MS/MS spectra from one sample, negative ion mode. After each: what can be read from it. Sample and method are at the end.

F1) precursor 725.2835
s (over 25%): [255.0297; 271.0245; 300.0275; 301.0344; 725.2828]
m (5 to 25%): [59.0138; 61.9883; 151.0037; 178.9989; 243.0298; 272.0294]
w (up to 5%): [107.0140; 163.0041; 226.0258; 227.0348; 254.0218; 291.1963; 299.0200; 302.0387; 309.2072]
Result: No confident match or formula. Collision energy 27.5.

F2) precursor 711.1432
s (over 25%): [85.0296 [C4H5O2-]; 191.0199 [C6H7O7-]; 209.0303 [C6H9O8-]; 355.0671 [C15H15O10-]]
m (5 to 25%): [57.0345 [C3H5O-]; 59.0138 [C2H3O2-]; 71.0138 [C3H3O2-]; 129.0196 [C5H5O4-]; 147.0301 [C5H7O5-]]
w (up to 5%): [83.0141; 84.0217; 86.0329; 89.0245; 111.0089; 119.0503; 133.0145; 163.0400; 173.0094; 192.0237; 356.0703]
Result: Ion formula C30H31O20-; adduct and structure open. Confidence 1.00. Collision energy 27.5.

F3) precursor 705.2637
s (over 25%): [59.0138 [C2H3O2-]; 71.0139 [C3H3O2-]]
m (5 to 25%): [73.0295 [C3H5O2-]; 85.0296 [C4H5O2-]; 89.0245 [C3H5O3-]; 96.9602; 101.0245 [C4H5O3-]; 113.0246 [C5H5O3-]; 161.0458 [C6H9O5-]; 497.2390 [C25H37O10-]; 515.2497 [C25H39O11-]; 557.2608 [C27H41O12-]; 575.2719 [C27H43O13-]]
w (up to 5%): [57.0345; 83.0139; 95.0138; 119.0352 [C4H7O4-]; 125.0247; 143.0350 [C6H7O4-]; 149.0457; 179.0566 [C6H11O6-]; 516.2537; 533.2609 [C25H41O12-]; 558.2639]
Result: Ion formula C31H45O18-; adduct and structure open. Confidence 0.96. Collision energy 27.5.

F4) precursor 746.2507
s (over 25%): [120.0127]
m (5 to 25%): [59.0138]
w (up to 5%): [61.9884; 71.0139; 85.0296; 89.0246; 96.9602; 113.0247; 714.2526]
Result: Not annotated. Collision energy 27.5.

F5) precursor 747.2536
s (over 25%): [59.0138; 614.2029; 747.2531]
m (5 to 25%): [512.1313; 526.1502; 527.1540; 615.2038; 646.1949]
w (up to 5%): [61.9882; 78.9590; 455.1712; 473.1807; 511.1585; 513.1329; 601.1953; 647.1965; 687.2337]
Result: No annotation. Collision energy 27.5.

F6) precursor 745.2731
s (over 25%): [59.0138 [C2H3O2-]; 71.0139 [C3H3O2-]; 89.0245 [C3H5O3-]; 101.0246 [C4H5O3-]; 113.0246 [C5H5O3-]; 119.0352 [C4H7O4-]; 179.0563 [C6H11O6-]]
m (5 to 25%): [72.9931 [C2HO3-]; 85.0296 [C4H5O2-]; 95.0140 [C5H3O2-]; 96.9602; 143.0354 [C6H7O4-]; 161.0457 [C6H9O5-]; 535.1970 [C30H31O9-]]
w (up to 5%): [58.0060; 61.9883; 69.9976; 73.0295; 83.0139; 87.0089 [C3H3O3-]; 90.0279; 131.0351 [C5H7O4-]; 149.0455; 150.0319; 167.0347]
Result: Likely formula C37H46O16 ([M-H]-, ion C37H45O16-). Confidence 0.95. Collision energy 27.5.

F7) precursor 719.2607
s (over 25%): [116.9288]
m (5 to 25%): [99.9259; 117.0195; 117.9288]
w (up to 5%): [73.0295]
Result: Not annotated. Collision energy 27.5.

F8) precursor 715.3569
s (over 25%): [59.0138 [C2H3O2-]; 71.0139 [C3H3O2-]; 611.3447 [C32H51O11-]; 629.3551 [C32H53O12- (C3H2O3 lost)]]
m (5 to 25%): [61.9883; 73.0295 [C3H5O2-]; 85.0296 [C4H5O2-]; 89.0245 [C3H5O3-]; 96.9602; 101.0246 [C4H5O3-]; 113.0247 [C5H5O3-]; 135.0818; 161.0457 [C6H9O5-]; 612.3488; 630.3582; 671.3665 [C34H55O13- (CO2 lost)]]
w (up to 5%): [57.0345 [C3H5O-]; 72.9931; 83.0138 [C4H3O2-]; 87.0088 [C3H3O3-]; 95.0140 [C5H3O2-]; 99.0091 [C4H3O3-]; 119.0354 [C4H7O4-]; 120.0584; 159.0304; 457.2831; 475.2910; 672.3778]
Result: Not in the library, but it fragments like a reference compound (C=C1C(OC2OC(CO)C(O)C(O)C2O)CC2C(C)(C)C(O)CCC2(C)C1CCC(C)=CCOC(=O)CC(=O)O) offset by +146.0579 = +C6H10O4. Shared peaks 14, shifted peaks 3. Likely C35H56O15, observed as [M-H]-. The scaffold is a hypothesis. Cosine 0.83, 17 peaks. Collision energy 27.5.

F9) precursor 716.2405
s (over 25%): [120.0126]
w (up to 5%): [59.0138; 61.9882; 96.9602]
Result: No confident match or formula. Collision energy 27.5.

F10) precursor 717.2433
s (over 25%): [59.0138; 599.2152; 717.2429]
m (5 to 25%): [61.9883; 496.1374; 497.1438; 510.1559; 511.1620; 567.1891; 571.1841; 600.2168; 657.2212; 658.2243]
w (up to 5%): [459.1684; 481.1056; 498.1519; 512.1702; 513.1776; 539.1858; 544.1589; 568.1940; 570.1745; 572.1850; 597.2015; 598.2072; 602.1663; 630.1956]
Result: Unassigned. Collision energy 27.5.

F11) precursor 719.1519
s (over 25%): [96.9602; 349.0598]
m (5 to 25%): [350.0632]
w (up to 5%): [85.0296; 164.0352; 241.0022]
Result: Not annotated. Collision energy 27.5.

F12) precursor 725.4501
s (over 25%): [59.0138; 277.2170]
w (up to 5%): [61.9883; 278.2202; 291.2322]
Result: No annotation. Collision energy 27.5.

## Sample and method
Study organism: Pithecellobium dulce
Acquired on: Q Exactive
Dataset: Reference metabolome of Pithecellobium dulce, several tissues, redundant spectra removed
